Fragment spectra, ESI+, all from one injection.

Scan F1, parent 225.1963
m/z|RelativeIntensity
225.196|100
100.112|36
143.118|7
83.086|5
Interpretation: [M+H]+ of C13H24N2O: Dicyclohexylurea, O=C(NC1CCCCC1)NC1CCCCC1. (p = 0.98). RT 8.4 min.
Peak assignments: 83.086 C6H11+ (*C1CCCCC1) | 100.112 C6H14N+ (*NC1CCCCC1) | 143.118 C7H15N2O+ (*NC(=O)NC1CCCCC1) | 225.196 precursor
Candidates for C13H24N2O [M+H]+, with the chance of each: Dicyclohexylurea, O=C(NC1CCCCC1)NC1CCCCC1 (0.98) | none of these (0.02)

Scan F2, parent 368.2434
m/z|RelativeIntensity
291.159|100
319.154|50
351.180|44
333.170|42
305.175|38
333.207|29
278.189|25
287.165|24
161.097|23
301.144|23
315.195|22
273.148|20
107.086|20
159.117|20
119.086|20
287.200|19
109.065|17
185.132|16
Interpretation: C20H34NO5+; most likely C20H30O5 as [M+NH4]+. No structure assigned. (p = 0.92). RT 8.5 min.
Peak assignments: 107.086 C8H11+ | 109.065 C7H9O+ | 119.086 C9H11+ | 159.117 C12H15+ | 161.097 C11H13O+ | 185.132 C14H17+ | 273.148 C17H21O3+ | 287.165 C18H23O3+ | 287.200 C19H27O2+ | 291.159 C17H23O4+ | 305.175 C18H25O4+ | 315.195 C20H27O3+ | 333.207 C20H29O4+

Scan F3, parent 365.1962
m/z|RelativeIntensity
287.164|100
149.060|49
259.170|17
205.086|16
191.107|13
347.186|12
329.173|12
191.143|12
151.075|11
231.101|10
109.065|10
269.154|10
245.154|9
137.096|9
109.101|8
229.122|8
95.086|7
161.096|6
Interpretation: C20H29O6+; most likely C20H28O6 as [M+H]+. No structure assigned. (p = 0.95). RT 8.6 min.
Peak assignments: 95.086 C7H11+ | 109.065 C7H9O+ | 109.101 C8H13+ | 137.096 C9H13O+ | 149.060 C9H9O2+ | 151.075 C9H11O2+ | 161.096 C11H13O+ | 191.107 C12H15O2+ | 191.143 C13H19O+ | 205.086 C12H13O3+ | 229.122 C15H17O2+ | 231.101 C14H15O3+ | 245.154 C16H21O2+ | 259.170 C17H23O2+ | 269.154 C18H21O2+ | 287.164 C18H23O3+ | 347.186 C20H27O5+
Candidates for C20H28O6 [M+H]+, with the chance of each: CC(=O)OC1CCC(C)(C)C2(O)C(O)C3C(=O)C4=C(CC3CC12)OCC4 (0.10) | COC(=O)C1(C)CCCC2(C)C1CCC1(O)OC12CCC1=CCOC1=O (0.04) | none of these (0.86)

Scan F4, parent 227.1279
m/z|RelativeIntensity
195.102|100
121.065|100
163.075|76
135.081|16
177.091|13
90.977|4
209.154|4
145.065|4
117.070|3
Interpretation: C12H19O4+; most likely C12H18O4 as [M+H]+. No structure assigned. (p = 0.98). RT 8.6 min.
Peak assignments: 121.065 C8H9O+ | 135.081 C9H11O+ | 163.075 C10H11O2+ | 177.091 C11H13O2+ | 195.102 C11H15O3+

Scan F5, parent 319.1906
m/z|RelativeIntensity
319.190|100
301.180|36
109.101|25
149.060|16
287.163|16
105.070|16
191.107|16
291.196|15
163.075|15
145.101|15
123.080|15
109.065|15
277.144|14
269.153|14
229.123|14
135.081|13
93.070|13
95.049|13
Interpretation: The ion is C19H27O4+. (p = 0.99). RT 8.6 min.
Peak assignments: 93.070 C7H9+ | 95.049 C6H7O+ | 105.070 C8H9+ | 109.065 C7H9O+ | 109.101 C8H13+ | 123.080 C8H11O+ | 135.081 C9H11O+ | 145.101 C11H13+ | 149.060 C9H9O2+ | 163.075 C10H11O2+ | 191.107 C12H15O2+ | 229.123 C15H17O2+ | 269.153 C18H21O2+ | 277.144 C16H21O4+ | 287.163 C18H23O3+ | 291.196 C18H27O3+ | 301.180 C19H25O3+ | 319.190 precursor

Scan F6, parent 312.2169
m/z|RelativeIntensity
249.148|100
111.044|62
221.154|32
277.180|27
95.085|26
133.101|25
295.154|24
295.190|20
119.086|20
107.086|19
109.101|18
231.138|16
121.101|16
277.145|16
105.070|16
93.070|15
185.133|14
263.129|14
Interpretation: C17H30NO4+; most likely C17H26O4 as [M+NH4]+. No structure assigned. (p = 0.84). RT 8.6 min.
Peak assignments: 93.070 C7H9+ | 95.085 C7H11+ | 105.070 C8H9+ | 107.086 C8H11+ | 109.101 C8H13+ | 111.044 C6H7O2+ | 119.086 C9H11+ | 121.101 C9H13+ | 133.101 C10H13+ | 185.133 C14H17+ | 221.154 C14H21O2+ | 231.138 C15H19O2+ | 249.148 C15H21O3+ | 277.180 C17H25O3+ | 295.190 C17H27O4+

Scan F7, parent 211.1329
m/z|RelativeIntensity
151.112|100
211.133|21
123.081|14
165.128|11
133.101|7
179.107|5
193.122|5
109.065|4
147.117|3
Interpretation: C12H19O3+; most likely C12H18O3 as [M+H]+. No structure assigned. (p = 0.92). RT 8.7 min.
Peak assignments: 123.081 C8H11O+ | 133.101 C10H13+ | 151.112 C10H15O+ | 165.128 C11H17O+ | 179.107 C11H15O2+ | 193.122 C12H17O2+ | 211.133 precursor
Candidates for C12H18O3 [M+H]+, with the chance of each: Jasmonic acid, CCC=CCC1C(=O)CCC1CC(=O)O (0.21) | CCCc1oc(CCC(=O)O)c(C)c1C (in silico) (0.09) | none of these (0.70)

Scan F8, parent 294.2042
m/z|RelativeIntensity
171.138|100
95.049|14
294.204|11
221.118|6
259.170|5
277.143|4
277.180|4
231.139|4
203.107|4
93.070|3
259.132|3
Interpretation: C15H29NNaO3+; most likely C15H29NO3 as [M+Na]+. No structure assigned. This ion alone may not settle the call. (p = 0.92). RT 8.7 min.
Peak assignments: 95.049 C6H7O+ | 171.138 C10H19O2+ | 294.204 precursor

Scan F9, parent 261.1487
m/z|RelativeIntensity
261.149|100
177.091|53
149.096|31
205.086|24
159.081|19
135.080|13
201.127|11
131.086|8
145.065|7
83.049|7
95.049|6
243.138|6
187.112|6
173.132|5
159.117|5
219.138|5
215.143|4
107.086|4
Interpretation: The ion is C16H21O3+. (p = 1.00). RT 8.7 min.
Peak assignments: 83.049 C5H7O+ | 95.049 C6H7O+ | 107.086 C8H11+ | 131.086 C10H11+ | 135.080 C9H11O+ | 145.065 C10H9O+ | 149.096 C10H13O+ | 159.081 C11H11O+ | 159.117 C12H15+ | 173.132 C13H17+ | 177.091 C11H13O2+ | 187.112 C13H15O+ | 201.127 C14H17O+ | 205.086 C12H13O3+ | 215.143 C15H19O+ | 219.138 C14H19O2+ | 243.138 C16H19O2+ | 261.149 precursor

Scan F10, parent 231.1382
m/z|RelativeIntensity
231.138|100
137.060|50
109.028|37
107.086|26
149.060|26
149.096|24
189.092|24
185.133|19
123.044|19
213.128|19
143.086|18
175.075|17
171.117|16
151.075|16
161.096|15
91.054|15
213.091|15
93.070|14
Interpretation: The ion is C15H19O2+. (p = 1.00). RT 8.7 min.
Peak assignments: 91.054 C7H7+ | 93.070 C7H9+ | 107.086 C8H11+ | 109.028 C6H5O2+ | 123.044 C7H7O2+ | 137.060 C8H9O2+ | 143.086 C11H11+ | 149.060 C9H9O2+ | 149.096 C10H13O+ | 151.075 C9H11O2+ | 161.096 C11H13O+ | 171.117 C13H15+ | 175.075 C11H11O2+ | 185.133 C14H17+ | 189.092 C12H13O2+ | 213.128 C15H17O+ | 231.138 precursor

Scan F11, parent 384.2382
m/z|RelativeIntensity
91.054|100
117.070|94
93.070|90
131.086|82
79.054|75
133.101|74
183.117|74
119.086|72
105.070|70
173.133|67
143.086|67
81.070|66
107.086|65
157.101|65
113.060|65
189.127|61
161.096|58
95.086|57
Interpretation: C20H34NO6+; most likely C20H30O6 as [M+NH4]+. No structure assigned. (p = 0.96). RT 8.7 min.
Peak assignments: 79.054 C6H7+ | 81.070 C6H9+ | 91.054 C7H7+ | 93.070 C7H9+ | 95.086 C7H11+ | 105.070 C8H9+ | 107.086 C8H11+ | 113.060 C6H9O2+ | 117.070 C9H9+ | 119.086 C9H11+ | 131.086 C10H11+ | 133.101 C10H13+ | 143.086 C11H11+ | 157.101 C12H13+ | 161.096 C11H13O+ | 173.133 C13H17+ | 183.117 C14H15+ | 189.127 C13H17O+

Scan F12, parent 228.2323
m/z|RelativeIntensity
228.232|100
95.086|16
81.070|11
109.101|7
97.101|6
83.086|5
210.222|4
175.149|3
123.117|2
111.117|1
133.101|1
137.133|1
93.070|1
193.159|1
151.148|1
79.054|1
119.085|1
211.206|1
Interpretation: C14H30NO+; most likely C14H29NO as [M+H]+. No structure assigned. (p = 0.85). RT 8.7 min.
Peak assignments: 79.054 C6H7+ | 81.070 C6H9+ | 83.086 C6H11+ | 93.070 C7H9+ | 95.086 C7H11+ | 97.101 C7H13+ | 109.101 C8H13+ | 111.117 C8H15+ | 123.117 C9H15+ | 151.148 C11H19+ | 210.222 C14H28N+ | 211.206 C14H27O+ | 228.232 precursor

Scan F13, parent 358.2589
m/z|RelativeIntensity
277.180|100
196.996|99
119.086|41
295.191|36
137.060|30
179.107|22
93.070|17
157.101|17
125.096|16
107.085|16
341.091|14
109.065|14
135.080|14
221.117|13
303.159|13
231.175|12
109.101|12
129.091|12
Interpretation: C19H36NO5+; most likely C19H32O5 as [M+NH4]+. No structure assigned. (p = 0.96). RT 8.7 min.
Peak assignments: 93.070 C7H9+ | 107.085 C8H11+ | 109.065 C7H9O+ | 109.101 C8H13+ | 119.086 C9H11+ | 125.096 C8H13O+ | 129.091 C7H13O2+ | 135.080 C9H11O+ | 137.060 C8H9O2+ | 157.101 C12H13+ | 179.107 C11H15O2+ | 231.175 C16H23O+ | 277.180 C17H25O3+ | 295.191 C17H27O4+

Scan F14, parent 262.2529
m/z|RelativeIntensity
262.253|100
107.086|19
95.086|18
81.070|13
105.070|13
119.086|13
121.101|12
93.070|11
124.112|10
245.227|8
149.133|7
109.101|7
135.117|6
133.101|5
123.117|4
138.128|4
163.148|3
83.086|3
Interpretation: The ion is C18H32N+. (p = 1.00). RT 8.8 min.
Peak assignments: 81.070 C6H9+ | 83.086 C6H11+ | 93.070 C7H9+ | 95.086 C7H11+ | 105.070 C8H9+ | 107.086 C8H11+ | 109.101 C8H13+ | 119.086 C9H11+ | 121.101 C9H13+ | 123.117 C9H15+ | 124.112 C8H14N+ | 133.101 C10H13+ | 135.117 C10H15+ | 138.128 C9H16N+ | 149.133 C11H17+ | 163.148 C12H19+ | 245.227 C18H29+ | 262.253 precursor

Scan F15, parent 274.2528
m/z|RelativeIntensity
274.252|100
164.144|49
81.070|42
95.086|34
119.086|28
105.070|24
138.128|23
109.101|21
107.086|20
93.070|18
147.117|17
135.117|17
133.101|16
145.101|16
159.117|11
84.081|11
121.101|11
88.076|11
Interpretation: C19H32N+; most likely C19H31N as [M+H]+. No structure assigned. (p = 0.75). RT 8.8 min.
Peak assignments: 81.070 C6H9+ | 84.081 C5H10N+ | 93.070 C7H9+ | 95.086 C7H11+ | 105.070 C8H9+ | 107.086 C8H11+ | 109.101 C8H13+ | 119.086 C9H11+ | 121.101 C9H13+ | 133.101 C10H13+ | 135.117 C10H15+ | 138.128 C9H16N+ | 145.101 C11H13+ | 147.117 C11H15+ | 159.117 C12H15+ | 164.144 C11H18N+ | 274.252 precursor

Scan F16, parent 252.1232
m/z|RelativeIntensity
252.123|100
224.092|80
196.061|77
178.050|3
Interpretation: The ion is C13H18NO4+. (p = 1.00). RT 8.9 min.
Peak assignments: 196.061 C9H10NO4+ | 224.092 C11H14NO4+ | 252.123 precursor

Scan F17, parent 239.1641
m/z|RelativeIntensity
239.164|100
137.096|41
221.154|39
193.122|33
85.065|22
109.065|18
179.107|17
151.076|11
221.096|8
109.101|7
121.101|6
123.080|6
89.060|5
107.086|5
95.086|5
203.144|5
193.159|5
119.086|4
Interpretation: The ion is C14H23O3+. (p = 1.00). RT 8.9 min.
Peak assignments: 85.065 C5H9O+ | 95.086 C7H11+ | 107.086 C8H11+ | 109.065 C7H9O+ | 109.101 C8H13+ | 119.086 C9H11+ | 121.101 C9H13+ | 123.080 C8H11O+ | 137.096 C9H13O+ | 151.076 C9H11O2+ | 179.107 C11H15O2+ | 193.122 C12H17O2+ | 193.159 C13H21O+ | 203.144 C14H19O+ | 221.154 C14H21O2+ | 239.164 precursor

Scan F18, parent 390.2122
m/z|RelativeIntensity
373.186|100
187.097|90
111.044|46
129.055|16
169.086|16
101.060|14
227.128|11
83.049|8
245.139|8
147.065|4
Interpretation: The ion is C18H32NO8+. (p = 1.00). RT 9.0 min.
Peak assignments: 83.049 C5H7O+ | 101.060 C5H9O2+ | 111.044 C6H7O2+ | 129.055 C6H9O3+ | 169.086 C9H13O3+ | 187.097 C9H15O4+ | 227.128 C12H19O4+ | 245.139 C12H21O5+ | 373.186 C18H29O8+

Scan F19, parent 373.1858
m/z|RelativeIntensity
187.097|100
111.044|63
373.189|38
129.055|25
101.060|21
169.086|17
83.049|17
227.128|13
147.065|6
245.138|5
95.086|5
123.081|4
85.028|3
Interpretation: The ion is C18H29O8+. (p = 0.96). RT 9.0 min.
Peak assignments: 83.049 C5H7O+ | 95.086 C7H11+ | 101.060 C5H9O2+ | 111.044 C6H7O2+ | 129.055 C6H9O3+ | 147.065 C6H11O4+ | 169.086 C9H13O3+ | 187.097 C9H15O4+ | 227.128 C12H19O4+ | 245.138 C12H21O5+ | 373.189 precursor

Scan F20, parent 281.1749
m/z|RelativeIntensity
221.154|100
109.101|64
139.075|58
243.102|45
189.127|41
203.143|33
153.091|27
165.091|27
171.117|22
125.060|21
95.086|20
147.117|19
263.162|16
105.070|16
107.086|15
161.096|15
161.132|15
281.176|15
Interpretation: C16H25O4+; most likely C16H24O4 as [M+H]+. No structure assigned. (p = 0.93). RT 9.0 min.
Peak assignments: 95.086 C7H11+ | 105.070 C8H9+ | 107.086 C8H11+ | 109.101 C8H13+ | 125.060 C7H9O2+ | 139.075 C8H11O2+ | 147.117 C11H15+ | 153.091 C9H13O2+ | 161.096 C11H13O+ | 161.132 C12H17+ | 165.091 C10H13O2+ | 171.117 C13H15+ | 189.127 C13H17O+ | 203.143 C14H19O+ | 221.154 C14H21O2+ | 281.176 precursor

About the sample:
Source given for the study: Ocean Environmental Samples
MS platform: Q Exactive
Run details: method: Q Exactive
Study: 220420 EcoHABMBARI0421 EnvMetabOrbi
